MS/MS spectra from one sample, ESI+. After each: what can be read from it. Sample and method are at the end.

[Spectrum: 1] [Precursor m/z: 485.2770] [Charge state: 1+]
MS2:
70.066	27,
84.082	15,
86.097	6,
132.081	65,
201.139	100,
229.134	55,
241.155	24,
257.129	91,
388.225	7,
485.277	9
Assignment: C26H37N4O5+; most likely C26H36N4O5 as [M+H]+. No structure assigned. Class: Carboxylic acids and derivatives. Estimated probability 0.93. RT 593 s.
Assigned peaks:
  70.066: C4H8N+
  84.082: C5H10N+
  86.097: C5H12N+
  132.081: C9H10N+
  201.139: C13H17N2+
  229.134: C14H17N2O+
  241.155: C12H21N2O3+
  257.129: C15H17N2O2+
  388.225: C21H30N3O4+ (loss of C5H7NO)
  485.277: C26H37N4O5+ precursor

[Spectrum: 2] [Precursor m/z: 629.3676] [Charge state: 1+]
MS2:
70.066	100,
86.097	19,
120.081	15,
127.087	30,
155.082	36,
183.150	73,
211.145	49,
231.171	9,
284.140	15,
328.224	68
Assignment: C32H49N6O7+; most likely C32H48N6O7 as [M+H]+. No structure assigned. Class: Polypeptides. Estimated probability 0.98. RT 596 s.
Candidates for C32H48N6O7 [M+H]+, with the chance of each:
  CCC(C)C(NC(=O)C1CCCN1C(=O)C(Cc1ccccc1)NC(=O)C1CCCN1C(=O)CN)C(=O)NC(C(=O)O)C(C)C 0.44
  CC(C)CC(NC(=O)C1CCCN1C(=O)C(Cc1ccccc1)NC(=O)C1CCCN1C(=O)CN)C(=O)NC(C(=O)O)C(C)C (in silico) 0.07
  not listed 0.49
Assigned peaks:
  70.066: C4H8N+
  86.097: C5H12N+
  120.081: C8H10N+
  127.087: C6H11N2O+
  155.082: C7H11N2O2+
  183.150: C10H19N2O+
  211.145: C11H19N2O2+
  231.171: C11H23N2O3+
  284.140: C16H18N3O2+
  328.224: C16H30N3O4+

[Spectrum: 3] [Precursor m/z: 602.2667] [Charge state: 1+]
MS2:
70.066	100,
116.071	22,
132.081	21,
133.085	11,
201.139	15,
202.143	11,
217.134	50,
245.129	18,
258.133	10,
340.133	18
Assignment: C29H40N5O7S+; most likely C29H39N5O7S as [M+H]+. No structure assigned. Class: Polypeptides. Estimated probability 0.95. RT 598 s.
Candidates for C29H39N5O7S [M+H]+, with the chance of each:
  CSCCC(NC(=O)C1CCC(=O)N1)C(=O)N1CCCC1C(=O)NC(Cc1ccccc1)C(=O)N1CCCC1C(=O)O (in silico) 0.21
  not listed 0.79
Assigned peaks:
  70.066: C4H8N+
  116.071: C5H10NO2+
  132.081: C9H10N+
  201.139: C13H17N2+
  217.134: C13H17N2O+
  245.129: C14H17N2O2+
  258.133: C16H20NS+
  340.133: C15H22N3O4S+

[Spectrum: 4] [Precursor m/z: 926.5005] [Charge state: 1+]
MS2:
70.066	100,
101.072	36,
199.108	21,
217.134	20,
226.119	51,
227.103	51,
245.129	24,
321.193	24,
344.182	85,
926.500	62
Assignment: C45H68N9O12+; most likely C45H67N9O12 as [M+H]+. No structure assigned. Class: Carboxylic acids and derivatives. Estimated probability 0.97. RT 600 s.
Assigned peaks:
  70.066: C4H8N+
  101.072: C4H9N2O+
  199.108: C9H15N2O3+
  217.134: C13H17N2O+
  226.119: C10H16N3O3+
  227.103: C10H15N2O4+
  245.129: C14H17N2O2+
  344.182: C15H26N3O6+
  926.500: C45H68N9O12+ precursor

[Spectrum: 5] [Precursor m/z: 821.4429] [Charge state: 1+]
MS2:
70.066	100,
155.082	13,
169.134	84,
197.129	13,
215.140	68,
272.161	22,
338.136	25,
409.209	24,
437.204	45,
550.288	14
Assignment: C38H61N8O12+; most likely C38H60N8O12 as [M+H]+. No structure assigned. Class: Polypeptides. Estimated probability 0.96. RT 601 s.
Candidates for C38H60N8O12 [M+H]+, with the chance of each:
  CC(C)CC(NC(=O)C(NC(=O)C1CCCN1C(=O)C(CCC(=O)O)NC(=O)C1CCC(=O)N1)C(C)C)C(=O)NCC(=O)N1CCCC1C(=O)NC(C(=O)O)C(C)C (in silico) 0.19
  not listed 0.81
Assigned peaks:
  70.066: C4H8N+
  155.082: C7H11N2O2+
  169.134: C9H17N2O+
  197.129: C10H17N2O2+
  215.140: C10H19N2O3+
  272.161: C12H22N3O4+
  338.136: C15H20N3O6+

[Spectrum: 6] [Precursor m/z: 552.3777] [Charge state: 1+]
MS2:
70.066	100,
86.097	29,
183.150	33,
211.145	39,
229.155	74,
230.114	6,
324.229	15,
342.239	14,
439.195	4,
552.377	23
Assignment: C28H50N5O6+; most likely C28H49N5O6 as [M+H]+. No structure assigned. Class: Carboxylic acids and derivatives. Estimated probability 0.93. RT 608 s.
Candidates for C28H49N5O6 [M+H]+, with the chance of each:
  CC(C)CC(N)C(=O)N1CCCC1C(=O)NC(CC(C)C)C(=O)N1CCCC1C(=O)NC(CC(C)C)C(=O)O 0.23
  CCC(C)C(N)C(=O)N1CCCC1C(=O)NC(C(=O)N1CCCC1C(=O)NC(C(=O)O)C(C)CC)C(C)CC (in silico) 0.08
  not listed 0.69
Assigned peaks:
  70.066: C4H8N+
  86.097: C5H12N+
  183.150: C10H19N2O+
  211.145: C11H19N2O2+
  229.155: C11H21N2O3+
  230.114: C9H16N3O4+
  324.229: C17H30N3O3+
  342.239: C17H32N3O4+
  552.377: C28H50N5O6+ precursor

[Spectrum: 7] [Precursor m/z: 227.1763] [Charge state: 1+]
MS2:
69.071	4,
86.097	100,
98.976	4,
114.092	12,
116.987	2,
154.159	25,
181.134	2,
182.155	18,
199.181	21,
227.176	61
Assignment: Composition C12H23N2O2+; not identified further. Class: Carboxylic acids and derivatives. Estimated probability 1.00. RT 608 s.
Assigned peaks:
  86.097: C5H12N+ (loss of C7H11NO2)
  114.092: C6H12NO+ (loss of C6H11NO)
  154.159: C10H20N+ (loss of C2H3NO2)
  182.155: C11H20NO+ (loss of CH3NO)
  199.181: C11H23N2O+ (loss of CO)
  227.176: C12H23N2O2+ precursor

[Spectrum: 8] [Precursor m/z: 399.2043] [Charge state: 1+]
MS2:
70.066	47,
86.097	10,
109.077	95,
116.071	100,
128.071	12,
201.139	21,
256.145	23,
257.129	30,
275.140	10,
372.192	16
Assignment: C21H27N4O4+; most likely C21H26N4O4 as [M+H]+. No structure assigned. Class: Carboxylic acids and derivatives. Estimated probability 0.96. RT 608 s.
Candidates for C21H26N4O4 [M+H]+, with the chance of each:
  N#CCN1CCCC1C(=O)NC(Cc1ccccc1)C(=O)N1CCCC1C(=O)O (in silico) 0.17
  not listed 0.83
Assigned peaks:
  70.066: C4H8N+
  86.097: C5H12N+
  109.077: C6H9N2+
  116.071: C5H10NO2+
  128.071: C6H10NO2+
  201.139: C13H17N2+ (loss of C8H10N2O4)
  256.145: C15H18N3O+ (loss of C6H9NO3)
  257.129: C15H17N2O2+ (loss of C6H10N2O2)
  275.140: C15H19N2O3+ (loss of C6H8N2O)
  372.192: C20H26N3O4+ (loss of HCN)

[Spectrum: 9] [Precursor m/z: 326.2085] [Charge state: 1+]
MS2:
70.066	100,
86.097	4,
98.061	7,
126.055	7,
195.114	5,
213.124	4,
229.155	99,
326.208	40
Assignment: C16H28N3O4+; most likely C16H27N3O4 as [M+H]+. No structure assigned. Estimated probability 0.96. RT 613 s.
Candidates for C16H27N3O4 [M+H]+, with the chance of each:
  Pro-Ile-Pro, CCC(C)C(NC(=O)C1CCCN1)C(=O)N1CCCC1C(=O)O 0.08
  Ile-Pro-Pro, CCC(C)C(N)C(=O)N1CCCC1C(=O)N1CCCC1C(=O)O 0.08
  Pro-Leu-Pro, CC(C)CC(NC(=O)C1CCCN1)C(=O)N1CCCC1C(=O)O 0.07
  not listed 0.77
Assigned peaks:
  70.066: C4H8N+
  86.097: C5H12N+
  98.061: C5H8NO+
  126.055: C6H8NO2+
  195.114: C10H15N2O2+ (loss of C6H13NO2)
  229.155: C11H21N2O3+ (loss of C5H7NO)
  326.208: C16H28N3O4+ precursor

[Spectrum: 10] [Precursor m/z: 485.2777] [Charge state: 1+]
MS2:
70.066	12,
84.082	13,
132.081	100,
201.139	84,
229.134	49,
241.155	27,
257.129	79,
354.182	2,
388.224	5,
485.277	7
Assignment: C26H37N4O5+; most likely C26H36N4O5 as [M+H]+. No structure assigned. Class: Carboxylic acids and derivatives. Estimated probability 0.93. RT 614 s.
Assigned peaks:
  70.066: C4H8N+
  84.082: C5H10N+
  132.081: C9H10N+
  201.139: C13H17N2+
  229.134: C14H17N2O+
  241.155: C12H21N2O3+
  257.129: C15H17N2O2+
  388.224: C21H30N3O4+ (loss of C5H7NO)
  485.277: C26H37N4O5+ precursor

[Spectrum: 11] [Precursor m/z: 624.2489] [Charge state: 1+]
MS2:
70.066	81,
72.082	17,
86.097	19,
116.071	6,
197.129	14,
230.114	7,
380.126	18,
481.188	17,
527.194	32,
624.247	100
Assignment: C29H39N5NaO7S+; most likely C29H39N5O7S as [M+Na]+. No structure assigned. Estimated probability 0.96. RT 617 s.
Candidates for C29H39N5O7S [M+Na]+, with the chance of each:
  CSCCC(NC(=O)C1CCC(=O)N1)C(=O)N1CCCC1C(=O)NC(Cc1ccccc1)C(=O)N1CCCC1C(=O)O (in silico) 0.16
  not listed 0.84
Assigned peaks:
  70.066: C4H8N+
  72.082: C4H10N+
  86.097: C5H12N+
  116.071: C5H10NO2+
  197.129: C10H17N2O2+
  230.114: C9H16N3O4+
  624.247: C29H39N5NaO7S+ precursor

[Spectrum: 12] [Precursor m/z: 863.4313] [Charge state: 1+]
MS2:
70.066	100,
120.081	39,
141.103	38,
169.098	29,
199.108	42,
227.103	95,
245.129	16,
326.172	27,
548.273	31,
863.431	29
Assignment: C43H59N8O11+; most likely C43H58N8O11 as [M+H]+. No structure assigned. Class: Polypeptides. Estimated probability 0.94. RT 622 s.
Assigned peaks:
  70.066: C4H8N+
  120.081: C8H10N+
  141.103: C7H13N2O+
  169.098: C8H13N2O2+
  199.108: C9H15N2O3+
  227.103: C10H15N2O4+
  245.129: C14H17N2O2+
  326.172: C15H24N3O5+
  548.273: C26H38N5O8+
  863.431: C43H59N8O11+ precursor

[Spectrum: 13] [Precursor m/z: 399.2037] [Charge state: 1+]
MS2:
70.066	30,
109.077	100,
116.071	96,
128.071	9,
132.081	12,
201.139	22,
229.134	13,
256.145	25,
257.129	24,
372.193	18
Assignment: C21H27N4O4+; most likely C21H26N4O4 as [M+H]+. No structure assigned. Class: Carboxylic acids and derivatives. Estimated probability 0.99. RT 629 s.
Candidates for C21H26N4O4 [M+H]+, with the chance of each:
  N#CCN1CCCC1C(=O)NC(Cc1ccccc1)C(=O)N1CCCC1C(=O)O (in silico) 0.17
  not listed 0.83
Assigned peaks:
  70.066: C4H8N+
  109.077: C6H9N2+
  116.071: C5H10NO2+
  128.071: C6H10NO2+
  132.081: C9H10N+
  201.139: C13H17N2+ (loss of C8H10N2O4)
  229.134: C14H17N2O+ (loss of C7H10N2O3)
  256.145: C15H18N3O+ (loss of C6H9NO3)
  257.129: C15H17N2O2+ (loss of C6H10N2O2)
  372.193: C20H26N3O4+ (loss of HCN)

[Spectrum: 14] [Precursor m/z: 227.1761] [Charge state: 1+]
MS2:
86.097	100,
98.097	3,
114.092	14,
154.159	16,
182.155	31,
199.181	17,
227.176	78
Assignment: Composition C12H23N2O2+; not identified further. Class: Carboxylic acids and derivatives. Estimated probability 1.00. RT 629 s.
Assigned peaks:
  86.097: C5H12N+ (loss of C7H11NO2)
  114.092: C6H12NO+ (loss of C6H11NO)
  154.159: C10H20N+ (loss of C2H3NO2)
  182.155: C11H20NO+ (loss of CH3NO)
  199.181: C11H23N2O+ (loss of CO)
  227.176: C12H23N2O2+ precursor

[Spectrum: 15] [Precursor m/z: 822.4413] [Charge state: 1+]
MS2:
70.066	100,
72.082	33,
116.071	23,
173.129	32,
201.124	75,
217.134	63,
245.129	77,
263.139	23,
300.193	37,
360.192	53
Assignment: C42H60N7O10+; most likely C42H59N7O10 as [M+H]+. No structure assigned. Class: Carboxylic acids and derivatives. Estimated probability 0.98. RT 638 s.
Candidates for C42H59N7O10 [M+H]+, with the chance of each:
  CC(C)CC(NC(=O)C(N)CO)C(=O)NC(C(=O)NC(Cc1ccc(O)cc1)C(=O)N1CCCC1C(=O)NC(Cc1ccccc1)C(=O)N1CCCC1C(=O)O)C(C)C (in silico) 0.07
  CCC(C)C(NC(=O)C(N)CO)C(=O)NC(C(=O)NC(Cc1ccc(O)cc1)C(=O)N1CCCC1C(=O)NC(Cc1ccccc1)C(=O)N1CCCC1C(=O)O)C(C)C (in silico) 0.03
  not listed 0.90
Assigned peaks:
  70.066: C4H8N+
  72.082: C4H10N+
  116.071: C5H10NO2+
  173.129: C8H17N2O2+
  201.124: C9H17N2O3+
  217.134: C13H17N2O+
  245.129: C14H17N2O2+
  263.139: C14H19N2O3+
  300.193: C14H26N3O4+
  360.192: C19H26N3O4+

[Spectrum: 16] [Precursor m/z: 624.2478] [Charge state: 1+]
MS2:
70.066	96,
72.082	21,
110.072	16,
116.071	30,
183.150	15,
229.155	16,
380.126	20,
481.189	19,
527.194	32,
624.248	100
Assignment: C29H39N5NaO7S+; most likely C29H39N5O7S as [M+Na]+. No structure assigned. Estimated probability 0.94. RT 638 s.
Candidates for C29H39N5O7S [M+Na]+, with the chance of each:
  CSCCC(NC(=O)C1CCC(=O)N1)C(=O)N1CCCC1C(=O)NC(Cc1ccccc1)C(=O)N1CCCC1C(=O)O (in silico) 0.16
  not listed 0.84
Assigned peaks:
  70.066: C4H8N+
  72.082: C4H10N+
  110.072: C5H8N3+
  116.071: C5H10NO2+
  183.150: C10H19N2O+
  229.155: C11H21N2O3+
  481.189: C23H30N4NaO4S+ (loss of C6H9NO3)
  527.194: C24H32N4NaO6S+ (loss of C5H7NO)
  624.248: C29H39N5NaO7S+ precursor

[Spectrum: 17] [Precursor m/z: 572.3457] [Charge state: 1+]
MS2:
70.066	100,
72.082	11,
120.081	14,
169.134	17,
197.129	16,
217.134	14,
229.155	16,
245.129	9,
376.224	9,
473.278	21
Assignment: C30H46N5O6+; most likely C30H45N5O6 as [M+H]+. No structure assigned. Class: Polypeptides. Estimated probability 0.97. RT 639 s.
Candidates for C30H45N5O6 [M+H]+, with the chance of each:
  CC(C)CC(NC(=O)C(Cc1ccccc1)NC(=O)C1CCCN1C(=O)C1CCCN1C(=O)C(N)C(C)C)C(=O)O 0.60
  not listed 0.40
Assigned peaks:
  70.066: C4H8N+
  72.082: C4H10N+
  120.081: C8H10N+
  169.134: C9H17N2O+
  197.129: C10H17N2O2+
  217.134: C13H17N2O+
  229.155: C11H21N2O3+
  245.129: C14H17N2O2+
  376.224: C20H30N3O4+ (loss of C10H16N2O2)
  473.278: C25H37N4O5+ (loss of C5H9NO)

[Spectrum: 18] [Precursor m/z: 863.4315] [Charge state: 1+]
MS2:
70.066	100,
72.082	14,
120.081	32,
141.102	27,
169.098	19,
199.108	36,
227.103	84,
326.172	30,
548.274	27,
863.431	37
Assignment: C43H59N8O11+; most likely C43H58N8O11 as [M+H]+. No structure assigned. Class: Polypeptides. Estimated probability 0.94. RT 643 s.
Assigned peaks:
  70.066: C4H8N+
  72.082: C4H10N+
  120.081: C8H10N+
  141.102: C7H13N2O+
  169.098: C8H13N2O2+
  199.108: C9H15N2O3+
  227.103: C10H15N2O4+
  326.172: C15H24N3O5+
  548.274: C26H38N5O8+
  863.431: C43H59N8O11+ precursor

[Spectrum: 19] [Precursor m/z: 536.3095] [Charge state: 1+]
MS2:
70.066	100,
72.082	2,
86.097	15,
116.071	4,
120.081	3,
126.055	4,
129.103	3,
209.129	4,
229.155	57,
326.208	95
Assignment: C26H42N5O7+; most likely C26H41N5O7 as [M+H]+. No structure assigned. Class: Polypeptides. Estimated probability 0.99. RT 644 s.
Candidates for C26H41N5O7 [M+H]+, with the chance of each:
  CC(C)CC(NC(=O)C1CCCN1C(=O)C1CCCN1C(=O)C(NC(=O)C1CCC(=O)N1)C(C)C)C(=O)O (in silico) 0.08
  CCC(C)C(NC(=O)C1CCCN1C(=O)C1CCCN1C(=O)C(NC(=O)C1CCC(=O)N1)C(C)C)C(=O)O (in silico) 0.05
  not listed 0.87
Assigned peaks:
  70.066: C4H8N+
  86.097: C5H12N+
  126.055: C6H8NO2+
  209.129: C11H17N2O2+
  229.155: C11H21N2O3+
  326.208: C16H28N3O4+

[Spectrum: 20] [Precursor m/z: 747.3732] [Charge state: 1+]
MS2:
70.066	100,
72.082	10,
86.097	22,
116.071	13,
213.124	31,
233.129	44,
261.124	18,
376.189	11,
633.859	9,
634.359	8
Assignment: C39H51N6O9+; most likely C39H50N6O9 as [M+H]+. No structure assigned. Class: Polypeptides. Estimated probability 0.94. RT 644 s.
Candidates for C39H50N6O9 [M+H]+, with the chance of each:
  CC(C)CC(NC(=O)C(Cc1ccccc1)NC(=O)C1CCC(=O)N1)C(=O)N1CCCC1C(=O)NC(Cc1ccc(O)cc1)C(=O)N1CCCC1C(=O)O (in silico) 0.10
  not listed 0.90
Assigned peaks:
  70.066: C4H8N+
  72.082: C4H10N+
  86.097: C5H12N+
  116.071: C5H10NO2+
  213.124: C10H17N2O3+
  233.129: C13H17N2O2+
  261.124: C14H17N2O3+

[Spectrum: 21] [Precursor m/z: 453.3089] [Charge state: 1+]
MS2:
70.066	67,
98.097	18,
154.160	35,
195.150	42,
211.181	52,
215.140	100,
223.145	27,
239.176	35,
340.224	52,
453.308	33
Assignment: C23H41N4O5+; most likely C23H40N4O5 as [M+H]+. No structure assigned. Estimated probability 0.94. RT 651 s.
Assigned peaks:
  70.066: C4H8N+
  98.097: C6H12N+
  154.160: C10H20N+
  195.150: C11H19N2O+
  211.181: C12H23N2O+
  215.140: C10H19N2O3+
  223.145: C12H19N2O2+
  239.176: C13H23N2O2+
  340.224: C17H30N3O4+ (loss of C6H11NO)
  453.308: C23H41N4O5+ precursor

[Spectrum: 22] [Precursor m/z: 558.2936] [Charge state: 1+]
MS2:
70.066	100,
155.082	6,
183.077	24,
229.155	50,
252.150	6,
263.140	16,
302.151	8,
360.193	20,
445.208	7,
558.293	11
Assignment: C28H40N5O7+; most likely C28H39N5O7 as [M+H]+. No structure assigned. Estimated probability 0.98. RT 652 s.
Assigned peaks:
  70.066: C4H8N+
  155.082: C7H11N2O2+
  183.077: C8H11N2O3+
  229.155: C11H21N2O3+
  252.150: C16H18N3+
  263.140: C14H19N2O3+
  302.151: C16H20N3O3+
  360.193: C19H26N3O4+ (loss of C9H14N2O3)
  445.208: C22H29N4O6+ (loss of C6H11NO)
  558.293: C28H40N5O7+ precursor

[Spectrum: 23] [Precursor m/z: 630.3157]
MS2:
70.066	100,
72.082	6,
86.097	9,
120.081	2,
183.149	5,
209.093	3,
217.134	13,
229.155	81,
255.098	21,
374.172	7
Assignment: Not annotated. RT 658 s.

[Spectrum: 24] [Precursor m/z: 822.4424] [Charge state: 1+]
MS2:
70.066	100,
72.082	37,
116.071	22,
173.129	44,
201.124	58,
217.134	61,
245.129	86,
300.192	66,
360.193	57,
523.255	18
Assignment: C42H60N7O10+; most likely C42H59N7O10 as [M+H]+. No structure assigned. Class: Carboxylic acids and derivatives. Estimated probability 0.98. RT 659 s.
Candidates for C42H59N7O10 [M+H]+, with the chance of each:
  CC(C)CC(NC(=O)C(N)CO)C(=O)NC(C(=O)NC(Cc1ccc(O)cc1)C(=O)N1CCCC1C(=O)NC(Cc1ccccc1)C(=O)N1CCCC1C(=O)O)C(C)C (in silico) 0.07
  CCC(C)C(NC(=O)C(N)CO)C(=O)NC(C(=O)NC(Cc1ccc(O)cc1)C(=O)N1CCCC1C(=O)NC(Cc1ccccc1)C(=O)N1CCCC1C(=O)O)C(C)C (in silico) 0.03
  not listed 0.90
Assigned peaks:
  70.066: C4H8N+
  72.082: C4H10N+
  116.071: C5H10NO2+
  173.129: C8H17N2O2+
  201.124: C9H17N2O3+
  217.134: C13H17N2O+
  245.129: C14H17N2O2+
  300.192: C14H26N3O4+
  523.255: C27H39O10+

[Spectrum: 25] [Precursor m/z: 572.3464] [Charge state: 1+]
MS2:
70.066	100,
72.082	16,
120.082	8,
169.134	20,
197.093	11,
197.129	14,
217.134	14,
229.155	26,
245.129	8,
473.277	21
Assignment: C30H46N5O6+; most likely C30H45N5O6 as [M+H]+. No structure assigned. Class: Polypeptides. Estimated probability 0.96. RT 660 s.
Candidates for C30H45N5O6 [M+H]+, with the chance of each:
  CC(C)CC(NC(=O)C(Cc1ccccc1)NC(=O)C1CCCN1C(=O)C1CCCN1C(=O)C(N)C(C)C)C(=O)O 0.60
  not listed 0.40
Assigned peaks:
  70.066: C4H8N+
  72.082: C4H10N+
  120.082: C8H10N+
  169.134: C9H17N2O+
  197.093: C9H13N2O3+
  197.129: C10H17N2O2+
  217.134: C13H17N2O+
  229.155: C11H21N2O3+
  245.129: C14H17N2O2+
  473.277: C25H37N4O5+ (loss of C5H9NO)

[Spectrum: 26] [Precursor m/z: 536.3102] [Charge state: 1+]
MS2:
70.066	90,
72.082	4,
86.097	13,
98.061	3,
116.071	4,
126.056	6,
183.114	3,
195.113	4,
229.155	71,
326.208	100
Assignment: C26H42N5O7+; most likely C26H41N5O7 as [M+H]+. No structure assigned. Class: Polypeptides. Estimated probability 1.00. RT 665 s.
Candidates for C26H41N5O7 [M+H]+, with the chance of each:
  CC(C)CC(NC(=O)C1CCCN1C(=O)C1CCCN1C(=O)C(NC(=O)C1CCC(=O)N1)C(C)C)C(=O)O (in silico) 0.08
  CCC(C)C(NC(=O)C1CCCN1C(=O)C1CCCN1C(=O)C(NC(=O)C1CCC(=O)N1)C(C)C)C(=O)O (in silico) 0.05
  not listed 0.87
Assigned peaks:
  70.066: C4H8N+
  72.082: C4H10N+
  86.097: C5H12N+
  126.056: C6H8NO2+
  195.113: C10H15N2O2+
  229.155: C11H21N2O3+
  326.208: C16H28N3O4+

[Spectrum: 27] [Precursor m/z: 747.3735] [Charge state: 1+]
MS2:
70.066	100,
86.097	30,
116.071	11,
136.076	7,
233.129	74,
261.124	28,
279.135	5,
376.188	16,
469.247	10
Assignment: C39H51N6O9+; most likely C39H50N6O9 as [M+H]+. No structure assigned. Class: Polypeptides. Estimated probability 0.98. RT 667 s.
Candidates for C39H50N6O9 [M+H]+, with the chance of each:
  CC(C)CC(NC(=O)C(Cc1ccccc1)NC(=O)C1CCC(=O)N1)C(=O)N1CCCC1C(=O)NC(Cc1ccc(O)cc1)C(=O)N1CCCC1C(=O)O (in silico) 0.10
  not listed 0.90
Assigned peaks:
  70.066: C4H8N+
  86.097: C5H12N+
  116.071: C5H10NO2+
  136.076: C8H10NO+
  233.129: C13H17N2O2+
  261.124: C14H17N2O3+
  279.135: C14H19N2O4+
  376.188: C19H26N3O5+
  469.247: C25H33N4O5+

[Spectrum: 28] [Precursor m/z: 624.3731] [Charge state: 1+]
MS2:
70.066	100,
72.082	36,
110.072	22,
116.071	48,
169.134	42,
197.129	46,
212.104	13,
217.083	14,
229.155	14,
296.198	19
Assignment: C29H50N7O8+; most likely C29H49N7O8 as [M+H]+. No structure assigned. Class: Carboxylic acids and derivatives. Estimated probability 0.93. RT 668 s.
Candidates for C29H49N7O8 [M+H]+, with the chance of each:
  CC(C)C1NC(=O)C(C(C)C)NC(=O)C(C(C)C)NC(=O)C2CCCN2C(=O)C(C(C)O)NC(=O)C(CCC(N)=O)NC1=O (in silico) 0.13
  not listed 0.87
Assigned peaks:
  70.066: C4H8N+
  72.082: C4H10N+
  110.072: C5H8N3+
  116.071: C5H10NO2+
  169.134: C9H17N2O+
  197.129: C10H17N2O2+
  212.104: C9H14N3O3+
  217.083: C8H13N2O5+
  229.155: C11H21N2O3+
  296.198: C15H26N3O3+

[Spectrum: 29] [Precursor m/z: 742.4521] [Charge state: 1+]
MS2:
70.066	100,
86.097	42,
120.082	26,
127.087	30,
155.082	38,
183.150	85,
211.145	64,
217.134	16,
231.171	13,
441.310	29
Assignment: C38H60N7O8+; most likely C38H59N7O8 as [M+H]+. No structure assigned. Class: Polypeptides. Estimated probability 0.97. RT 669 s.
Candidates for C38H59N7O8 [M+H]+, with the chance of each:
  CCC(C)C(NC(=O)C(NC(=O)C1CCCN1C(=O)C(Cc1ccccc1)NC(=O)C1CCCN1C(=O)CN)C(C)CC)C(=O)NC(C(=O)O)C(C)C 0.48
  CCC(C)C(NC(=O)C1CCCN1C(=O)C(Cc1ccccc1)NC(=O)C1CCCN1C(=O)CN)C(=O)NC(CC(C)C)C(=O)NC(C(=O)O)C(C)C 0.12
  not listed 0.40
Assigned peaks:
  70.066: C4H8N+
  86.097: C5H12N+
  120.082: C8H10N+
  127.087: C6H11N2O+
  155.082: C7H11N2O2+
  183.150: C10H19N2O+
  211.145: C11H19N2O2+
  217.134: C13H17N2O+
  231.171: C11H23N2O3+
  441.310: C22H41N4O5+

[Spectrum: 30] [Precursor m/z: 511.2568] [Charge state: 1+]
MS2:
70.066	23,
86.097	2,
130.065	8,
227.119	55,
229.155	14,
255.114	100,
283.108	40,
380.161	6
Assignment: C27H35N4O6+; most likely C27H34N4O6 as [M+H]+. No structure assigned. Estimated probability 0.96. RT 671 s.
Assigned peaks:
  70.066: C4H8N+
  130.065: C9H8N+
  227.119: C14H15N2O+
  229.155: C11H21N2O3+
  255.114: C15H15N2O2+
  283.108: C16H15N2O3+
  380.161: C21H22N3O4+ (loss of C6H13NO2)

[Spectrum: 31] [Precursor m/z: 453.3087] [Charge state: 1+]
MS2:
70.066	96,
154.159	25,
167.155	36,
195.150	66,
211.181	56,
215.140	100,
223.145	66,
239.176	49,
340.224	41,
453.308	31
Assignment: C23H41N4O5+; most likely C23H40N4O5 as [M+H]+. No structure assigned. Estimated probability 0.92. RT 673 s.
Assigned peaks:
  70.066: C4H8N+
  154.159: C10H20N+
  167.155: C10H19N2+
  195.150: C11H19N2O+
  211.181: C12H23N2O+
  215.140: C10H19N2O3+
  223.145: C12H19N2O2+
  239.176: C13H23N2O2+
  340.224: C17H30N3O4+ (loss of C6H11NO)
  453.308: C23H41N4O5+ precursor

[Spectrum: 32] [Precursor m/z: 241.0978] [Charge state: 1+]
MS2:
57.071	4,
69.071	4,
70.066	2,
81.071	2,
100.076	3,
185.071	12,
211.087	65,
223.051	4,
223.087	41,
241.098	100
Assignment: Composition C14H13N2O2+; not identified further. Estimated probability 1.00. RT 682 s.
Assigned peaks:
  185.071: C11H9N2O+ (loss of C3H4O)
  211.087: C13H11N2O+ (loss of CH2O)
  223.087: C14H11N2O+ (loss of H2O)
  241.098: C14H13N2O2+ precursor

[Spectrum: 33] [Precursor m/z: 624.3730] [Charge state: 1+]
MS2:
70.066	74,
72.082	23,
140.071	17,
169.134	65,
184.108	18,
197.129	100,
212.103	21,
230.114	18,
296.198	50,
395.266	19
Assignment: C29H50N7O8+; most likely C29H49N7O8 as [M+H]+. No structure assigned. Class: Carboxylic acids and derivatives. Estimated probability 0.97. RT 689 s.
Candidates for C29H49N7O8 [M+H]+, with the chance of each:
  CC(C)C1NC(=O)C(C(C)C)NC(=O)C(C(C)C)NC(=O)C2CCCN2C(=O)C(C(C)O)NC(=O)C(CCC(N)=O)NC1=O (in silico) 0.13
  not listed 0.87
Assigned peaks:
  70.066: C4H8N+
  72.082: C4H10N+
  140.071: C7H10NO2+
  169.134: C9H17N2O+
  184.108: C8H14N3O2+
  197.129: C10H17N2O2+
  212.103: C9H14N3O3+
  230.114: C9H16N3O4+
  296.198: C15H26N3O3+

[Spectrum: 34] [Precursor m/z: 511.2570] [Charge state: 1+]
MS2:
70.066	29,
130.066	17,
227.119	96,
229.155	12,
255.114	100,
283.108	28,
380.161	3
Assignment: C27H35N4O6+; most likely C27H34N4O6 as [M+H]+. No structure assigned. Estimated probability 0.96. RT 692 s.
Assigned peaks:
  70.066: C4H8N+
  130.066: C9H8N+
  227.119: C14H15N2O+
  229.155: C11H21N2O3+
  255.114: C15H15N2O2+
  283.108: C16H15N2O3+

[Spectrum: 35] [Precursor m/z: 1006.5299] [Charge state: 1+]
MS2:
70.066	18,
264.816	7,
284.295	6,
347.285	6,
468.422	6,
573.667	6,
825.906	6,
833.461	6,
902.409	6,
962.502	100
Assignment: No annotation. RT 699 s.

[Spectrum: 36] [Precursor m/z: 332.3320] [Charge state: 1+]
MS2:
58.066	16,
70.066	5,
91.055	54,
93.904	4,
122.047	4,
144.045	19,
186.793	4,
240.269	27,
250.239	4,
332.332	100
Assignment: Benzyl-dimethyl-tetradecylammonium, CCCCCCCCCCCCCC[N+](C)(C)Cc1ccccc1 or a close isomer (C23H42N, [M]+). Class: Benzene and substituted derivatives. Estimated probability 0.93. RT 702 s.
Candidates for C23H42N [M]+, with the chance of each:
  Benzyl-dimethyl-tetradecylammonium, CCCCCCCCCCCCCC[N+](C)(C)Cc1ccccc1 0.93
  not listed 0.07
Assigned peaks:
  58.066: C3H8N+
  70.066: C4H8N+
  91.055: C7H7+
  240.269: C16H34N+ (loss of C7H8)
  332.332: C23H42N+ precursor

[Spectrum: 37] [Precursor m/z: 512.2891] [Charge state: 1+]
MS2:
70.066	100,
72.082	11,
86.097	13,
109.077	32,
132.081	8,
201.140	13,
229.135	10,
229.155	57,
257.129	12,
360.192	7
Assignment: C27H38N5O5+; most likely C27H37N5O5 as [M+H]+. No structure assigned. Estimated probability 0.93. RT 717 s.
Assigned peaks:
  70.066: C4H8N+
  72.082: C4H10N+
  86.097: C5H12N+
  109.077: C6H9N2+
  132.081: C9H10N+
  201.140: C13H17N2+
  229.135: C14H17N2O+
  229.155: C11H21N2O3+
  257.129: C15H17N2O2+
  360.192: C19H26N3O4+ (loss of C8H12N2O)

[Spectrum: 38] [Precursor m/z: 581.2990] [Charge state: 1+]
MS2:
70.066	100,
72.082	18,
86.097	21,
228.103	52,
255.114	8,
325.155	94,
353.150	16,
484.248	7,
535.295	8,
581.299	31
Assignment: Unassigned. RT 721 s.

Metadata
Organism: Bacillus simplex
Acquired on: Q Exactive
Preparation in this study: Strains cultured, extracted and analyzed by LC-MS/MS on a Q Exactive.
Run details: strain: TAGEM15-70-B13
Dataset: Tiny Earth JGI strains Batch 1
